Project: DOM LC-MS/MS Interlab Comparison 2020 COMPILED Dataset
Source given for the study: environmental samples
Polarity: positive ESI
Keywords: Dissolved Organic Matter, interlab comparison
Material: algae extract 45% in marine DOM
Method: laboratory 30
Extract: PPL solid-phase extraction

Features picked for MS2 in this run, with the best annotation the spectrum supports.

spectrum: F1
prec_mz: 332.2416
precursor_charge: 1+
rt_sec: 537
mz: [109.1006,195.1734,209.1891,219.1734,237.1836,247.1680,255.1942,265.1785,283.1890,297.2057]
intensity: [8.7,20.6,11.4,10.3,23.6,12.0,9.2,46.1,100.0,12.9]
C17H34NO5+; most likely C17H30O5 as [M+NH4]+. No structure assigned. (p = 0.98).
Peaks: 283.1890: C16H27O4+ loss of CH7NO | 265.1785: C16H25O3+ loss of CH9NO2 | 255.1942: C15H27O3+ loss of C2H7NO2 | 247.1680: C16H23O2+ loss of CH11NO3 | 237.1836: C15H25O2+ loss of C2H9NO3 | 219.1734: C15H23O+ | 209.1891: C14H25O+ | 195.1734: C13H23O+ | 109.1006: C8H13+

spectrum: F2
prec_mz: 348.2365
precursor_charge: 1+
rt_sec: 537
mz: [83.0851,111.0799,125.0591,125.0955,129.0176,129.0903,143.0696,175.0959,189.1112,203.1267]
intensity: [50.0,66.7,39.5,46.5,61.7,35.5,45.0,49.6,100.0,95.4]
The ion is C17H34NO6+. Likely class: Fatty Acyls. (p = 1.00).
Peaks: 203.1267: C10H19O4+ | 189.1112: C9H17O4+ | 175.0959: C8H15O4+ | 143.0696: C7H11O3+ | 129.0903: C7H13O2+ | 129.0176: C5H5O4+ | 125.0955: C8H13O+ | 125.0591: C7H9O2+ | 111.0799: C7H11O+ | 83.0851: C6H11+

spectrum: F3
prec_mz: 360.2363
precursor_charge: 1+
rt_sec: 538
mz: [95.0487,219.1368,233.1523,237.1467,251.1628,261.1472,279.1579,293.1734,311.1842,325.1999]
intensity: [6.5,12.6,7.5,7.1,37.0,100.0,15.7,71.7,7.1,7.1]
C18H34NO6+; most likely C18H30O6 as [M+NH4]+. No structure assigned. (p = 0.98).
Peaks: 325.1999: C18H29O5+ loss of H2O + NH3 | 311.1842: C17H27O5+ loss of CH7NO | 293.1734: C17H25O4+ loss of CH9NO2 | 279.1579: C16H23O4+ loss of C2H11NO2 | 261.1472: C16H21O3+ loss of C2H13NO3 | 251.1628: C15H23O3+ | 233.1523: C15H21O2+ | 95.0487: C6H7O+

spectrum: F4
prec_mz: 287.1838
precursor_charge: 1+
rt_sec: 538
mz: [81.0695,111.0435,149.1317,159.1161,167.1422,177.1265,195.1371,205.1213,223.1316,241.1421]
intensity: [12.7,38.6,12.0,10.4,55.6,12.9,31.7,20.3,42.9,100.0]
C15H27O5+; most likely C15H26O5 as [M+H]+. No structure assigned. (p = 0.99).
Peaks: 241.1421: C13H21O4+ loss of C2H6O | 223.1316: C13H19O3+ loss of C2H8O2 | 205.1213: C13H17O2+ loss of C2H10O3 | 195.1371: C12H19O2+ loss of C3H8O3 | 177.1265: C12H17O+ | 167.1422: C11H19O+ | 159.1161: C12H15+ | 149.1317: C11H17+ | 111.0435: C6H7O2+ | 81.0695: C6H9+

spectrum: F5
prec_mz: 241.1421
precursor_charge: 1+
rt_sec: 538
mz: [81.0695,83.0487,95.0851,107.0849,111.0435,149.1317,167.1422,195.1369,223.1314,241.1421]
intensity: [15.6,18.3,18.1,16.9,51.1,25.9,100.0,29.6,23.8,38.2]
The ion is C13H21O4+. (p = 0.97).
Peaks: 241.1421: C13H21O4+ precursor | 223.1314: C13H19O3+ loss of H2O | 195.1369: C12H19O2+ loss of CH2O2 | 167.1422: C11H19O+ loss of C2H2O3 | 149.1317: C11H17+ loss of C2H4O4 | 111.0435: C6H7O2+ | 107.0849: C8H11+ | 95.0851: C7H11+ | 83.0487: C5H7O+ | 81.0695: C6H9+

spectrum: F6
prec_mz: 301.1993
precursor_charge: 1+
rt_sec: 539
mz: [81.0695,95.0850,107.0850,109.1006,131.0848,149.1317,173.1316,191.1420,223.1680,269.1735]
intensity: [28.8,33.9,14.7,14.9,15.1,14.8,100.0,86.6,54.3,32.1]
C16H29O5+; most likely C16H28O5 as [M+H]+. No structure assigned. (p = 0.96).
Peaks: 269.1735: C15H25O4+ loss of CH4O | 223.1680: C14H23O2+ loss of C2H6O3 | 191.1420: C13H19O+ | 173.1316: C13H17+ | 149.1317: C11H17+ | 131.0848: C10H11+ | 109.1006: C8H13+ | 107.0850: C8H11+ | 95.0850: C7H11+ | 81.0695: C6H9+

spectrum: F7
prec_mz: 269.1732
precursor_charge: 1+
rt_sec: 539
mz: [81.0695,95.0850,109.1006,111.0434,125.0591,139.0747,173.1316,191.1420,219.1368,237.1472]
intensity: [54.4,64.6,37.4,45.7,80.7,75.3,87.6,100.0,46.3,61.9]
The ion is C15H25O4+. (p = 1.00) Possibly an in-source product of F6.
Peaks: 237.1472: C14H21O3+ loss of CH4O | 219.1368: C14H19O2+ loss of CH6O2 | 191.1420: C13H19O+ loss of C2H6O3 | 173.1316: C13H17+ loss of C2H8O4 | 139.0747: C8H11O2+ | 125.0591: C7H9O2+ | 111.0434: C6H7O2+ | 109.1006: C8H13+ | 95.0850: C7H11+ | 81.0695: C6H9+

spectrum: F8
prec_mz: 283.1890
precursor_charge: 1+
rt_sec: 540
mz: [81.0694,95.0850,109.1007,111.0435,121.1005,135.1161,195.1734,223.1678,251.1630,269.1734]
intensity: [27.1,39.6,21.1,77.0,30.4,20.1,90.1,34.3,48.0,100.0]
The ion is C16H27O4+. (p = 0.99).
Peaks: 269.1734: C15H25O4+ loss of CH2 | 251.1630: C15H23O3+ loss of CH4O | 223.1678: C14H23O2+ loss of C2H4O2 | 195.1734: C13H23O+ loss of C3H4O3 | 135.1161: C10H15+ | 121.1005: C9H13+ | 111.0435: C6H7O2+ | 109.1007: C8H13+ | 95.0850: C7H11+ | 81.0694: C6H9+

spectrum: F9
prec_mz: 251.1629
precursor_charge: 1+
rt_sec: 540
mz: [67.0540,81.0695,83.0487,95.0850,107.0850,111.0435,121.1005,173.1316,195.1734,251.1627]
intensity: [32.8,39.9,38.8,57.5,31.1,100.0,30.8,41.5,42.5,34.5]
The ion is C15H23O3+. (p = 1.00).
Peaks: 251.1627: C15H23O3+ precursor | 195.1734: C13H23O+ loss of C2O2 | 173.1316: C13H17+ loss of C2H6O3 | 121.1005: C9H13+ | 111.0435: C6H7O2+ | 107.0850: C8H11+ | 95.0850: C7H11+ | 83.0487: C5H7O+ | 81.0695: C6H9+ | 67.0540: C5H7+

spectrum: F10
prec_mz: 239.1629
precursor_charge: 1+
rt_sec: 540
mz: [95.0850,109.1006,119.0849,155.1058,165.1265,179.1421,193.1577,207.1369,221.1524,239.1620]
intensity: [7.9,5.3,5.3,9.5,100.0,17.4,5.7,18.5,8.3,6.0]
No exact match. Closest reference: Methyl jasmonate, CCC=CCC1C(=O)CCC1CC(=O)OC ([M+H]+ 225.1485), shifted by +14.0157 (+CH2). (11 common, 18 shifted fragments) Likely C14H22O3, observed as [M+H]+. The scaffold is a hypothesis.
Peaks: 239.1620: C14H23O3+ precursor | 221.1524: C14H21O2+ loss of H2O | 207.1369: C13H19O2+ loss of CH4O | 179.1421: C12H19O+ loss of C2H4O2 | 165.1265: C11H17O+ loss of C3H6O2 | 119.0849: C9H11+ | 109.1006: C8H13+ | 95.0850: C7H11+

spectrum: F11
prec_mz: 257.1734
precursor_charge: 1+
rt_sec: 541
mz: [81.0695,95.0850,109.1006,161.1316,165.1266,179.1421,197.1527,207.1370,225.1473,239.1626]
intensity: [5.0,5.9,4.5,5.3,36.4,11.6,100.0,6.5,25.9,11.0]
C14H25O4+; most likely C14H24O4 as [M+H]+. No structure assigned. (p = 0.85).
Peaks: 239.1626: C14H23O3+ loss of H2O | 225.1473: C13H21O3+ loss of CH4O | 207.1370: C13H19O2+ loss of CH6O2 | 197.1527: C12H21O2+ loss of C2H4O2 | 179.1421: C12H19O+ loss of C2H6O3 | 165.1266: C11H17O+ loss of C3H8O3 | 161.1316: C12H17+ loss of C2H8O4 | 109.1006: C8H13+ | 95.0850: C7H11+ | 81.0695: C6H9+

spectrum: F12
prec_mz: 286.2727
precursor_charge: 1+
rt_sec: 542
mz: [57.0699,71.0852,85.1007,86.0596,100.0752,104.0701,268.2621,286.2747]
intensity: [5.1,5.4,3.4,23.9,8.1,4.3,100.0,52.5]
Tentative: SPB 17:1;O2 (C17H35NO2, [M+H]+). The isomer 3-hydroxylauroyl amylamine fits about as well. Class: sphingoid base.
Peaks: 286.2747: C17H36NO2+ precursor | 268.2621: C17H34NO+ loss of H2O | 85.1007: C6H13+

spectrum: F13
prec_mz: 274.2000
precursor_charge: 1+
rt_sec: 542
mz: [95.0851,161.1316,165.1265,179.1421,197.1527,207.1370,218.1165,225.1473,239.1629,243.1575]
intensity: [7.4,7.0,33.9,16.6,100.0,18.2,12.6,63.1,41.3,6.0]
Ion formula probably C14H28NO4+. Another ion of the same compound would help confirm this. (p = 0.90).
Peaks: 243.1575: C13H23O4+ loss of CH5N | 239.1629: C14H23O3+ loss of H2O + NH3 | 225.1473: C13H21O3+ loss of CH7NO | 207.1370: C13H19O2+ loss of CH9NO2 | 197.1527: C12H21O2+ loss of C2H7NO2 | 179.1421: C12H19O+ loss of C2H9NO3 | 165.1265: C11H17O+ | 161.1316: C12H17+ | 95.0851: C7H11+

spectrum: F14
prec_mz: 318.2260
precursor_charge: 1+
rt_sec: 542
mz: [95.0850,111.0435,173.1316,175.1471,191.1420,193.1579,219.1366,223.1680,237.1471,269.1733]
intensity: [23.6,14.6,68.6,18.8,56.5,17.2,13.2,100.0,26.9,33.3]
The ion is C16H32NO5+. (p = 1.00).
Peaks: 269.1733: C15H25O4+ loss of CH7NO | 237.1471: C14H21O3+ loss of C2H11NO2 | 223.1680: C14H23O2+ loss of C2H9NO3 | 219.1366: C14H19O2+ loss of C2H13NO3 | 193.1579: C13H21O+ | 191.1420: C13H19O+ | 175.1471: C13H19+ | 173.1316: C13H17+ | 111.0435: C6H7O2+ | 95.0850: C7H11+

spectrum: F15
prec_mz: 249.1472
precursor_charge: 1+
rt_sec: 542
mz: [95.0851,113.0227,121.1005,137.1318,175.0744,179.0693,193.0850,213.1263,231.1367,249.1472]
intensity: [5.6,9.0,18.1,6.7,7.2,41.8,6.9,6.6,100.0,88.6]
C15H21O3+; most likely C15H20O3 as [M+H]+. No structure assigned. (p = 0.77).
Peaks: 249.1472: C15H21O3+ precursor | 231.1367: C15H19O2+ loss of H2O | 213.1263: C15H17O+ loss of 2 H2O | 193.0850: C11H13O3+ loss of C4H8 | 179.0693: C10H11O3+ loss of C5H10 | 175.0744: C11H11O2+ loss of C4H10O | 137.1318: C10H17+ | 121.1005: C9H13+ | 113.0227: C5H5O3+ | 95.0851: C7H11+

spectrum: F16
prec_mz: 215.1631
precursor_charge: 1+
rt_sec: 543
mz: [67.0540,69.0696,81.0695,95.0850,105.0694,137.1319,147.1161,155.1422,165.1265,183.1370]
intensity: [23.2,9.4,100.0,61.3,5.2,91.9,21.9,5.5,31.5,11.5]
C12H23O3+; most likely C12H22O3 as [M+H]+. No structure assigned. (p = 0.97).
Peaks: 183.1370: C11H19O2+ loss of CH4O | 165.1265: C11H17O+ loss of CH6O2 | 155.1422: C10H19O+ loss of C2H4O2 | 147.1161: C11H15+ loss of CH8O3 | 137.1319: C10H17+ loss of C2H6O3 | 105.0694: C8H9+ | 95.0850: C7H11+ | 81.0695: C6H9+ | 69.0696: C5H9+ | 67.0540: C5H7+

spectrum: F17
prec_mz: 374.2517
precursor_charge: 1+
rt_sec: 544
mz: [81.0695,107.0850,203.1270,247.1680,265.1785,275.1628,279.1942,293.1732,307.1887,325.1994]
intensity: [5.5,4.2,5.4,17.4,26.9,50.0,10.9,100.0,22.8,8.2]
C19H36NO6+; most likely C19H32O6 as [M+NH4]+. No structure assigned. (p = 0.97).
Peaks: 325.1994: C18H29O5+ loss of CH7NO | 307.1887: C18H27O4+ loss of CH9NO2 | 293.1732: C17H25O4+ loss of C2H11NO2 | 279.1942: C17H27O3+ loss of C2H9NO3 | 275.1628: C17H23O3+ loss of C2H13NO3 | 265.1785: C16H25O3+ | 247.1680: C16H23O2+ | 203.1270: C10H19O4+ | 107.0850: C8H11+ | 81.0695: C6H9+

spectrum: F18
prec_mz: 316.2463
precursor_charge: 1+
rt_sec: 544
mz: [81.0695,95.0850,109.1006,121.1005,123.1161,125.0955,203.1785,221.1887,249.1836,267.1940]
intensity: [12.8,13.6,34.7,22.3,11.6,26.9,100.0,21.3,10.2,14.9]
The ion is C17H34NO4+. (p = 1.00).
Peaks: 267.1940: C16H27O3+ loss of CH7NO | 249.1836: C16H25O2+ loss of CH9NO2 | 221.1887: C15H25O+ loss of C2H9NO3 | 203.1785: C15H23+ | 125.0955: C8H13O+ | 123.1161: C9H15+ | 121.1005: C9H13+ | 109.1006: C8H13+ | 95.0850: C7H11+ | 81.0695: C6H9+

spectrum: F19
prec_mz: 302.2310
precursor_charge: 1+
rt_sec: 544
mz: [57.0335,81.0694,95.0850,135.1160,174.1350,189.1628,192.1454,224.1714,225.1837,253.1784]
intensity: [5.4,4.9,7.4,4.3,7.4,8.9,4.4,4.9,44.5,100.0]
C16H32NO4+; most likely C16H28O4 as [M+NH4]+. No structure assigned. (p = 0.98).
Peaks: 253.1784: C15H25O3+ loss of CH7NO | 225.1837: C14H25O2+ loss of C2H7NO2 | 189.1628: C14H21+ | 135.1160: C10H15+ | 95.0850: C7H11+ | 81.0694: C6H9+ | 57.0335: C3H5O+

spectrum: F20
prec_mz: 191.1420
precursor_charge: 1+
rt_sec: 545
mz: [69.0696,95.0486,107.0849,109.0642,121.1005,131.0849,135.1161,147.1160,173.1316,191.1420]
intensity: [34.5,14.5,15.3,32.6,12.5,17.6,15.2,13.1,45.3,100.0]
The ion is C13H19O+. (p = 1.00).
Peaks: 191.1420: C13H19O+ precursor | 173.1316: C13H17+ loss of H2O | 147.1160: C11H15+ loss of C2H4O | 135.1161: C10H15+ loss of C3H4O | 131.0849: C10H11+ loss of C3H8O | 121.1005: C9H13+ loss of C4H6O | 109.0642: C7H9O+ loss of C6H10 | 107.0849: C8H11+ loss of C5H8O | 95.0486: C6H7O+ loss of C7H12 | 69.0696: C5H9+

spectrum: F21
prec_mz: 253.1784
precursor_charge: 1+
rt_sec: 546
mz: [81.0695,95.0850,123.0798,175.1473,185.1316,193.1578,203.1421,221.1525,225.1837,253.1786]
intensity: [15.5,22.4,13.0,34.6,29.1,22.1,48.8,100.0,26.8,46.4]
The ion is C15H25O3+. (p = 1.00).
Peaks: 253.1786: C15H25O3+ precursor | 225.1837: C14H25O2+ loss of CO | 221.1525: C14H21O2+ loss of CH4O | 203.1421: C14H19O+ loss of CH6O2 | 193.1578: C13H21O+ loss of C2H4O2 | 185.1316: C14H17+ loss of CH8O3 | 175.1473: C13H19+ loss of C2H6O3 | 123.0798: C8H11O+ | 95.0850: C7H11+ | 81.0695: C6H9+

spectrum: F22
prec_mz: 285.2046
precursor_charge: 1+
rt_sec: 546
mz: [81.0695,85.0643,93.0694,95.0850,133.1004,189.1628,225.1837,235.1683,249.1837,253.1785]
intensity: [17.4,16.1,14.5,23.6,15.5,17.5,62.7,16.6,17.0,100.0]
C16H29O4+; most likely C16H28O4 as [M+H]+. No structure assigned. (p = 0.93).
Peaks: 253.1785: C15H25O3+ loss of CH4O | 249.1837: C16H25O2+ loss of 2 H2O | 235.1683: C15H23O2+ loss of CH6O2 | 225.1837: C14H25O2+ loss of C2H4O2 | 189.1628: C14H21+ loss of C2H8O4 | 133.1004: C10H13+ | 95.0850: C7H11+ | 93.0694: C7H9+ | 85.0643: C5H9O+ | 81.0695: C6H9+

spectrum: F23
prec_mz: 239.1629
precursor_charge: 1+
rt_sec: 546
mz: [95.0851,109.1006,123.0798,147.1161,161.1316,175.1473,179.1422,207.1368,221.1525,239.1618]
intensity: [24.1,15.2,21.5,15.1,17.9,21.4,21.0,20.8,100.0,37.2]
The ion is C14H23O3+. (p = 1.00).
Peaks: 239.1618: C14H23O3+ precursor | 221.1525: C14H21O2+ loss of H2O | 207.1368: C13H19O2+ loss of CH4O | 179.1422: C12H19O+ loss of C2H4O2 | 175.1473: C13H19+ loss of CH2O2 + H2O | 161.1316: C12H17+ loss of C2H6O3 | 147.1161: C11H15+ loss of C3H8O3 | 123.0798: C8H11O+ | 109.1006: C8H13+ | 95.0851: C7H11+

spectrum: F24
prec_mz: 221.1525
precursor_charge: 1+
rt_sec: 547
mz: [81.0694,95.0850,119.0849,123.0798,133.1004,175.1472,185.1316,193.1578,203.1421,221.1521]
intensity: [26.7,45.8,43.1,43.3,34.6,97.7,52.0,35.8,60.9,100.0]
The ion is C14H21O2+. (p = 1.00).
Peaks: 221.1521: C14H21O2+ precursor | 203.1421: C14H19O+ loss of H2O | 193.1578: C13H21O+ loss of CO | 185.1316: C14H17+ loss of 2 H2O | 175.1472: C13H19+ loss of CH2O2 | 133.1004: C10H13+ loss of C4H8O2 | 123.0798: C8H11O+ loss of C6H10O | 119.0849: C9H11+ | 95.0850: C7H11+ | 81.0694: C6H9+

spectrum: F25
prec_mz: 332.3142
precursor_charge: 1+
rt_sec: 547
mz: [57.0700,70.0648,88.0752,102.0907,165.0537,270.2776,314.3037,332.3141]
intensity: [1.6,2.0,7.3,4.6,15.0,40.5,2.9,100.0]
The ion is C19H42NO3+. (p = 0.98).
Peaks: 332.3141: C19H42NO3+ precursor | 314.3037: C19H40NO2+ loss of H2O | 270.2776: C17H36NO+ loss of C2H6O2 | 102.0907: C5H12NO+ | 88.0752: C4H10NO+ | 70.0648: C4H8N+

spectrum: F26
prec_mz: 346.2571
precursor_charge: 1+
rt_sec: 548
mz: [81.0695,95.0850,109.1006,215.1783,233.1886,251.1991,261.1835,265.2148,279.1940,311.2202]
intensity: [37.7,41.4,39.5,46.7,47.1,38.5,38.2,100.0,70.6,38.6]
The ion is C18H36NO5+. (p = 1.00).
Peaks: 311.2202: C18H31O4+ loss of H2O + NH3 | 279.1940: C17H27O3+ loss of CH9NO2 | 265.2148: C17H29O2+ loss of CH7NO3 | 261.1835: C17H25O2+ loss of CH11NO3 | 251.1991: C16H27O2+ loss of C2H9NO3 | 233.1886: C16H25O+ | 215.1783: C16H23+ | 109.1006: C8H13+ | 95.0850: C7H11+ | 81.0695: C6H9+

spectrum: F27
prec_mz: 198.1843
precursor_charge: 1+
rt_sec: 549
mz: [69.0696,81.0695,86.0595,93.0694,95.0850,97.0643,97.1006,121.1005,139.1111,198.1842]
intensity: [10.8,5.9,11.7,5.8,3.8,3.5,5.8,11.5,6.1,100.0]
The ion is C12H24NO+. (p = 1.00).
Peaks: 198.1842: C12H24NO+ precursor | 139.1111: C9H15O+ loss of C3H9N | 121.1005: C9H13+ loss of C3H11NO | 97.1006: C7H13+ | 97.0643: C6H9O+ | 95.0850: C7H11+ | 93.0694: C7H9+ | 86.0595: C4H8NO+ | 81.0695: C6H9+ | 69.0696: C5H9+

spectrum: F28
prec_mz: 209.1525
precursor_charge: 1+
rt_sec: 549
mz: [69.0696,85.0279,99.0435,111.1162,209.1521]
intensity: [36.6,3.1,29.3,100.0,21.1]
The ion is C13H21O2+. (p = 0.99).
Peaks: 209.1521: C13H21O2+ precursor | 111.1162: C8H15+ loss of C5H6O2 | 99.0435: C5H7O2+ | 69.0696: C5H9+

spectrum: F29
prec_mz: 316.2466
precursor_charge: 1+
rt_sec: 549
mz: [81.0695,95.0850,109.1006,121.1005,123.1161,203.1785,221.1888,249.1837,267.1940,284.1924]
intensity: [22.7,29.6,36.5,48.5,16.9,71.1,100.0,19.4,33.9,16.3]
The ion is C17H34NO4+. (p = 1.00).
Peaks: 267.1940: C16H27O3+ loss of CH7NO | 249.1837: C16H25O2+ loss of CH9NO2 | 221.1888: C15H25O+ loss of C2H9NO3 | 203.1785: C15H23+ | 123.1161: C9H15+ | 121.1005: C9H13+ | 109.1006: C8H13+ | 95.0850: C7H11+ | 81.0695: C6H9+

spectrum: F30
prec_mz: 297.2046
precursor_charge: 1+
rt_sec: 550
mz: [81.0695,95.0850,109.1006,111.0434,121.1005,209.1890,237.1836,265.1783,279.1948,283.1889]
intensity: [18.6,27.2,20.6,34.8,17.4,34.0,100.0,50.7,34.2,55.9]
The ion is C17H29O4+. (p = 0.97).
Peaks: 283.1889: C16H27O4+ loss of CH2 | 279.1948: C17H27O3+ loss of H2O | 265.1783: C16H25O3+ loss of CH4O | 237.1836: C15H25O2+ loss of C2H4O2 | 209.1890: C14H25O+ loss of C3H4O3 | 121.1005: C9H13+ | 111.0434: C6H7O2+ | 109.1006: C8H13+ | 95.0850: C7H11+ | 81.0695: C6H9+

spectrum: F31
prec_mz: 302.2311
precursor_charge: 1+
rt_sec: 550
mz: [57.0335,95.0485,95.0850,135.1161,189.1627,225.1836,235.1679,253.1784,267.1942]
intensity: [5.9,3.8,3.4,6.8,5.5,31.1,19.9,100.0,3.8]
The ion is C16H32NO4+. (p = 1.00).
Peaks: 253.1784: C15H25O3+ loss of CH7NO | 235.1679: C15H23O2+ loss of CH9NO2 | 225.1836: C14H25O2+ loss of C2H7NO2 | 189.1627: C14H21+ | 135.1161: C10H15+ | 57.0335: C3H5O+

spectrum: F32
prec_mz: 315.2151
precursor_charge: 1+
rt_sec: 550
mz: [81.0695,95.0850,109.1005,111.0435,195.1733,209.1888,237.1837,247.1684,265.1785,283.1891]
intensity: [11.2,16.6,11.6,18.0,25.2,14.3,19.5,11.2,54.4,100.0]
C17H31O5+; most likely C17H30O5 as [M+H]+. No structure assigned. (p = 0.97).
Peaks: 283.1891: C16H27O4+ loss of CH4O | 265.1785: C16H25O3+ loss of CH6O2 | 247.1684: C16H23O2+ loss of CH8O3 | 237.1837: C15H25O2+ loss of C2H6O3 | 209.1888: C14H25O+ | 195.1733: C13H23O+ | 111.0435: C6H7O2+ | 109.1005: C8H13+ | 95.0850: C7H11+ | 81.0695: C6H9+

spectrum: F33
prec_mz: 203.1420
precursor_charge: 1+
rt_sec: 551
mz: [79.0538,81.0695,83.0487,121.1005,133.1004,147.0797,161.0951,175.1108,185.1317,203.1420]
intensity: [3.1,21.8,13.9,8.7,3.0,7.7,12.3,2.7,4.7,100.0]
The ion is C14H19O+. (p = 1.00).
Peaks: 203.1420: C14H19O+ precursor | 185.1317: C14H17+ loss of H2O | 175.1108: C12H15O+ loss of C2H4 | 161.0951: C11H13O+ loss of C3H6 | 147.0797: C10H11O+ loss of C4H8 | 133.1004: C10H13+ loss of C4H6O | 121.1005: C9H13+ loss of C5H6O | 83.0487: C5H7O+ | 81.0695: C6H9+ | 79.0538: C6H7+

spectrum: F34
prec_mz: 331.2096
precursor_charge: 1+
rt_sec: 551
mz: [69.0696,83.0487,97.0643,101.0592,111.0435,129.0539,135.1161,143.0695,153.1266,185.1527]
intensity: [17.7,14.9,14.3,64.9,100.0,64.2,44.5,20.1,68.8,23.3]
C17H31O6+; most likely C17H30O6 as [M+H]+. No structure assigned. Likely class: Fatty Acyls. (p = 0.98).
Peaks: 185.1527: C11H21O2+ | 153.1266: C10H17O+ | 143.0695: C7H11O3+ | 135.1161: C10H15+ | 129.0539: C6H9O3+ | 111.0435: C6H7O2+ | 101.0592: C5H9O2+ | 97.0643: C6H9O+ | 83.0487: C5H7O+ | 69.0696: C5H9+

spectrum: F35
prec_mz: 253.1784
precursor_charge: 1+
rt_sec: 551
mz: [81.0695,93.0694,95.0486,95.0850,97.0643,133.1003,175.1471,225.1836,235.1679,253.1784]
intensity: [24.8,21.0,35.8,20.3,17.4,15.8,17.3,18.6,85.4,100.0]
The ion is C15H25O3+. (p = 1.00).
Peaks: 253.1784: C15H25O3+ precursor | 235.1679: C15H23O2+ loss of H2O | 225.1836: C14H25O2+ loss of CO | 175.1471: C13H19+ loss of C2H6O3 | 133.1003: C10H13+ | 97.0643: C6H9O+ | 95.0850: C7H11+ | 95.0486: C6H7O+ | 93.0694: C7H9+ | 81.0695: C6H9+

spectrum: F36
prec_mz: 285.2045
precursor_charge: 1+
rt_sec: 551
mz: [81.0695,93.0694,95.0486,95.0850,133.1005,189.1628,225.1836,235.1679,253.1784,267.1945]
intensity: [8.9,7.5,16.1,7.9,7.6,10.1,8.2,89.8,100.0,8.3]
C16H29O4+; most likely C16H28O4 as [M+H]+. No structure assigned. (p = 0.95).
Peaks: 267.1945: C16H27O3+ loss of H2O | 253.1784: C15H25O3+ loss of CH4O | 235.1679: C15H23O2+ loss of CH6O2 | 225.1836: C14H25O2+ loss of C2H4O2 | 189.1628: C14H21+ loss of C2H8O4 | 133.1005: C10H13+ | 95.0850: C7H11+ | 95.0486: C6H7O+ | 93.0694: C7H9+ | 81.0695: C6H9+

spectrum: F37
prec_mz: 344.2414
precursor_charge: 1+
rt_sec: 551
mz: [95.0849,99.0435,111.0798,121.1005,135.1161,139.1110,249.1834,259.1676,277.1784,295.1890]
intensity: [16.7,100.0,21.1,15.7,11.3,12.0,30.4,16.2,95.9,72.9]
The ion is C18H34NO5+. (p = 1.00).
Peaks: 295.1890: C17H27O4+ loss of CH7NO | 277.1784: C17H25O3+ loss of CH9NO2 | 259.1676: C17H23O2+ loss of CH11NO3 | 249.1834: C16H25O2+ loss of C2H9NO3 | 139.1110: C9H15O+ | 135.1161: C10H15+ | 121.1005: C9H13+ | 111.0798: C7H11O+ | 99.0435: C5H7O2+ | 95.0849: C7H11+

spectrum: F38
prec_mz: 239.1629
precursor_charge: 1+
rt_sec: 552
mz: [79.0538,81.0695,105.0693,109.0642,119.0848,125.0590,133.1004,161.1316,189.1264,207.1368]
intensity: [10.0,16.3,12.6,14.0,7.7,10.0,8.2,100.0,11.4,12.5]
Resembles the [M+H]+ spectrum of Methyl jasmonate (CCC=CCC1C(=O)CCC1CC(=O)OC, m/z 225.1485); the precursor differs by +CH2. (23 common, 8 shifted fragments) Likely C14H22O3, observed as [M+H]+. The formula is firmer than the structure.
Peaks: 207.1368: C13H19O2+ loss of CH4O | 189.1264: C13H17O+ loss of CH6O2 | 161.1316: C12H17+ loss of C2H6O3 | 133.1004: C10H13+ | 119.0848: C9H11+ | 109.0642: C7H9O+ | 105.0693: C8H9+ | 81.0695: C6H9+ | 79.0538: C6H7+
